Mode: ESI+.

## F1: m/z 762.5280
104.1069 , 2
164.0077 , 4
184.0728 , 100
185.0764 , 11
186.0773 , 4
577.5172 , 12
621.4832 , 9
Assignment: C40H77NO10P+; most likely C40H76NO10P as [M+H]+. No structure assigned. Class: Glycerophospholipids. Elutes at 51.8 min.
Assigned peaks: 184.0728 C5H15NO4P+ | 577.5172 C37H69O4+ | 621.4832 C34H70O7P+

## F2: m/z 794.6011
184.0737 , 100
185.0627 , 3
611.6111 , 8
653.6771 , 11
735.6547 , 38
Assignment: ether phosphatidylcholine; PC O-38:5; C46H84NO7P; [M+H]+. Elutes at 55.6 min.
Assigned peaks: 184.0737 C5H15NO4P+ | 611.6111 C43H79O+

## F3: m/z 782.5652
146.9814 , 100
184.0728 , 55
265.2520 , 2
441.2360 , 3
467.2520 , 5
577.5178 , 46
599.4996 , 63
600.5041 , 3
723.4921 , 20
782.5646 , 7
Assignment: Lipid PC 34:1 (C42H82NO8P, [M+Na]+); chains and positions are not fixed. Elutes at 56.4 min.
Assigned peaks: 146.9814 C2H5NaO4P+ | 467.2520 C23H41NaO6P+ | 723.4921 C39H73NaO8P+ | 782.5646 C42H82NNaO8P+ (precursor)

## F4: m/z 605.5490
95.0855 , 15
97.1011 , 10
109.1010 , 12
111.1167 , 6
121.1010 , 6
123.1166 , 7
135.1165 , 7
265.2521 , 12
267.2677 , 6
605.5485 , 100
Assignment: The ion is C39H73O4+. Class: Glycerolipids. Elutes at 58.7 min.
Assigned peaks: 95.0855 C7H11+ | 97.1011 C7H13+ | 109.1010 C8H13+ | 111.1167 C8H15+ | 121.1010 C9H13+ | 123.1166 C9H15+ | 135.1165 C10H15+ | 265.2521 C18H33O+ | 267.2677 C18H35O+ | 605.5485 C39H73O4+ (precursor)

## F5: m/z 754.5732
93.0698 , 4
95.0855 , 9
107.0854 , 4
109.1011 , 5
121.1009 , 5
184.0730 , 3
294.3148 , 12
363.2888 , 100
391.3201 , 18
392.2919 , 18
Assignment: The ion is C43H81NO7P+. Class: Glycerophospholipids. Elutes at 59.5 min.
Assigned peaks: 93.0698 C7H9+ | 95.0855 C7H11+ | 109.1011 C8H13+ | 121.1009 C9H13+ | 294.3148 C20H40N+ | 363.2888 C23H39O3+ | 391.3201 C25H43O3+

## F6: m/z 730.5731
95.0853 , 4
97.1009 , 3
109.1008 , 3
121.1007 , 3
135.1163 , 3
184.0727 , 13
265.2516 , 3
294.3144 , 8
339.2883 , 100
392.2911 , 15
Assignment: The ion is C41H81NO7P+. Class: Glycerophospholipids. Elutes at 61.7 min.
Assigned peaks: 184.0727 C5H15NO4P+ | 294.3144 C20H40N+ | 339.2883 C21H39O3+ | 392.2911 C20H43NO4P+

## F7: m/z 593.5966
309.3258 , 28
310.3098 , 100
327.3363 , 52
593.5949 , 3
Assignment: C38H77N2O2+; most likely C38H76N2O2 as [M+H]+. No structure assigned. Class: Fatty Acyls. Elutes at 62.5 min.
Structure candidates for C38H76N2O2 [M+H]+, most likely first: 0.55 CCCCCCCCCCCCCCCCCC(=O)NCCNC(=O)CCCCCCCCCCCCCCCCC | 0.45 not listed
Assigned peaks: 309.3258 C20H41N2+ | 310.3098 C20H40NO+ | 327.3363 C20H43N2O+ | 593.5949 C38H77N2O2+ (precursor)

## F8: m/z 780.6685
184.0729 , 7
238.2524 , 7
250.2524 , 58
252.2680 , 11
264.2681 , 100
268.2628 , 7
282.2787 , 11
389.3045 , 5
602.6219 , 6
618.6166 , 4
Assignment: C47H90NO7+; most likely C47H91NO8 as [M+H-H2O]+. No structure assigned. Class: Sphingolipids. Elutes at 62.5 min.
Assigned peaks: 238.2524 C16H32N+ | 250.2524 C17H32N+ | 252.2680 C17H34N+ | 264.2681 C18H34N+ | 268.2628 C17H34NO+ | 282.2787 C18H36NO+ | 389.3045 C25H41O3+ | 602.6219 C41H80NO+

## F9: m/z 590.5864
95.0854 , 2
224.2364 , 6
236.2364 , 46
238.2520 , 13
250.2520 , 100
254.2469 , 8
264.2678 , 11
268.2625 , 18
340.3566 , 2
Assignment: The ion is C39H76NO2+. Class: Sphingolipids. Elutes at 62.8 min.
Assigned peaks: 224.2364 C15H30N+ | 236.2364 C16H30N+ | 238.2520 C16H32N+ | 250.2520 C17H32N+ | 254.2469 C16H32NO+ | 264.2678 C18H34N+ | 268.2625 C17H34NO+

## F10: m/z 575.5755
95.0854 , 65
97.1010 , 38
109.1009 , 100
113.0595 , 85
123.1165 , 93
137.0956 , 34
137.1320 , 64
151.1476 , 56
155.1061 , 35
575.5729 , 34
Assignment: Ion formula probably C39H75O2+. Elutes at 64.1 min.
Assigned peaks: 95.0854 C7H11+ | 97.1010 C7H13+ | 109.1009 C8H13+ | 113.0595 C6H9O2+ | 123.1165 C9H15+ | 137.0956 C9H13O+ | 137.1320 C10H17+ | 151.1476 C11H19+ | 155.1061 C9H15O2+ | 575.5729 C39H75O2+ (precursor)

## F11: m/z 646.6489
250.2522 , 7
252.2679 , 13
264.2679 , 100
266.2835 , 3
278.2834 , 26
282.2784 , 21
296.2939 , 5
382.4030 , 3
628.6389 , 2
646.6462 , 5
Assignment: Lipid: Cer 18:1;O2/25:0 (C43H85NO3, [M+H-H2O]+). Elutes at 66.2 min.
Assigned peaks: 250.2522 C17H32N+ | 252.2679 C17H34N+ | 264.2679 C18H34N+ | 278.2834 C19H36N+ | 282.2784 C18H36NO+ | 296.2939 C19H38NO+ | 646.6462 C43H84NO2+ (precursor)

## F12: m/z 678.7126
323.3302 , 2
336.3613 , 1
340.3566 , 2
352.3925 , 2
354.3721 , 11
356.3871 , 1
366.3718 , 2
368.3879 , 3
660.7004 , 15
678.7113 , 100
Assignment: The ion is C45H92NO2+. Elutes at 68.5 min.
Assigned peaks: 323.3302 C22H43O+ | 336.3613 C23H46N+ | 340.3566 C22H46NO+ | 352.3925 C24H50N+ | 354.3721 C23H48NO+ | 356.3871 C23H50NO+ | 366.3718 C24H48NO+ | 368.3879 C24H50NO+ | 660.7004 C45H90NO+ | 678.7113 C45H92NO2+ (precursor)

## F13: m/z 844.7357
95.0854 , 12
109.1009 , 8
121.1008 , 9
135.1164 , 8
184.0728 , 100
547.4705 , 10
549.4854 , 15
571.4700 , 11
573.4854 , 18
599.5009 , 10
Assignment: [M+NH4]+ of TG 50:4, C53H94O6; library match, given at the level the spectrum supports. Belongs to triacylglycerol. Elutes at 68.9 min.
Assigned peaks: 95.0854 C7H11+ | 109.1009 C8H13+ | 121.1008 C9H13+ | 135.1164 C10H15+ | 184.0728 C9H12O4+• | 547.4705 C35H63O4+ | 549.4854 C35H65O4+ | 571.4700 C37H63O4+ | 573.4854 C37H65O4+ | 599.5009 C39H67O4+

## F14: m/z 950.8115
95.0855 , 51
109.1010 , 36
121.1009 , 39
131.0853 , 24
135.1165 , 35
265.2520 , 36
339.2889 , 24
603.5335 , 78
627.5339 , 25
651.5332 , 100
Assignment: [M+NH4]+ of TG 58:7, C61H104O6 (rule-based lipid annotation). Elutes at 70.1 min.
Assigned peaks: 95.0855 C7H11+ | 109.1010 C8H13+ | 121.1009 C9H13+ | 131.0853 C10H11+ | 135.1165 C10H15+ | 265.2520 C18H33O+ | 339.2889 C21H39O3+ | 603.5335 C39H71O4+ | 627.5339 C41H71O4+ | 651.5332 C43H71O4+

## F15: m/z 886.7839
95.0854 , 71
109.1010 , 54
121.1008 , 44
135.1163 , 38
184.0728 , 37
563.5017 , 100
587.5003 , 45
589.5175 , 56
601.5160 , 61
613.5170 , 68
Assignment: [M+NH4]+ of TG 53:4, C56H100O6 (rule-based lipid annotation). Elutes at 70.2 min.
Assigned peaks: 95.0854 C7H11+ | 109.1010 C8H13+ | 121.1008 C9H13+ | 135.1163 C10H15+ | 563.5017 C36H67O4+ | 587.5003 C38H67O4+ | 589.5175 C38H69O4+ | 601.5160 C39H69O4+ | 613.5170 C40H69O4+

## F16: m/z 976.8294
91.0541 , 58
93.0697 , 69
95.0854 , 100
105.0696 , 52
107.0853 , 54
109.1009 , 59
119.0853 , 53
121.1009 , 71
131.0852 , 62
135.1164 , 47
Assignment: Ion formula probably C63H110NO6+. Elutes at 70.4 min.
Assigned peaks: 91.0541 C7H7+ | 93.0697 C7H9+ | 95.0854 C7H11+ | 105.0696 C8H9+ | 107.0853 C8H11+ | 109.1009 C8H13+ | 119.0853 C9H11+ | 121.1009 C9H13+ | 131.0852 C10H11+ | 135.1164 C10H15+

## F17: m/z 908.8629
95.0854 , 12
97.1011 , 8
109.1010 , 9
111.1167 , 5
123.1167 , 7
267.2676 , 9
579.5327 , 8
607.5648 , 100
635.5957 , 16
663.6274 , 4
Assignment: Lipid: TG 54:0 (C57H110O6, [M+NH4]+). Sum composition; the individual chains are not resolved. Elutes at 72.8 min.
Assigned peaks: 95.0854 C7H11+ | 97.1011 C7H13+ | 109.1010 C8H13+ | 111.1167 C8H15+ | 123.1167 C9H15+ | 267.2676 C18H35O+ | 579.5327 C37H71O4+ | 607.5648 C39H75O4+ | 635.5957 C41H79O4+ | 663.6274 C43H83O4+

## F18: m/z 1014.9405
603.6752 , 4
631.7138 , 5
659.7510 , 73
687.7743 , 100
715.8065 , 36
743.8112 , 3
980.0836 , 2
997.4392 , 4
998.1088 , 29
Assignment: C65H124NO6+; most likely C65H120O6 as [M+NH4]+. No structure assigned. Class: Glycerolipids. Elutes at 73.2 min.
Assigned peaks: 603.6752 C43H87+ | 631.7138 C45H91+ | 687.7743 C49H99+ | 715.8065 C51H103+

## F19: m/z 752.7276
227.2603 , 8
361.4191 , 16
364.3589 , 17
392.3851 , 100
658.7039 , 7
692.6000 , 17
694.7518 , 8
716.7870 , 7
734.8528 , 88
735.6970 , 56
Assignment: The ion is C51H94NO2+. Elutes at 75.0 min.
Assigned peaks: 364.3589 C24H46NO+ | 392.3851 C26H50NO+ | 735.6970 C51H91O2+

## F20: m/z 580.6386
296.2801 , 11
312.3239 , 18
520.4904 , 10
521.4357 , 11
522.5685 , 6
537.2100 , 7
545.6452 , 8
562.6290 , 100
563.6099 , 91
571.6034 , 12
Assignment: The ion is C39H82NO+. Elutes at 89.1 min.
Assigned peaks: 312.3239 C20H42NO+ | 562.6290 C39H80N+ | 563.6099 C39H79O+

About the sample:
Organism: Homo sapiens
Acquired on: LTQ Orbitrap Velos
Study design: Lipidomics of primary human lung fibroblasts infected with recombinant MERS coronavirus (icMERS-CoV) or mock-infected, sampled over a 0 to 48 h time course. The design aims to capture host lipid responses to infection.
This injection: time: 12 h; method: lipidomics LC-MS/MS, HSST3 column, positive mode; material: primary lung fibroblasts; treatment: mock infection (control)
Title: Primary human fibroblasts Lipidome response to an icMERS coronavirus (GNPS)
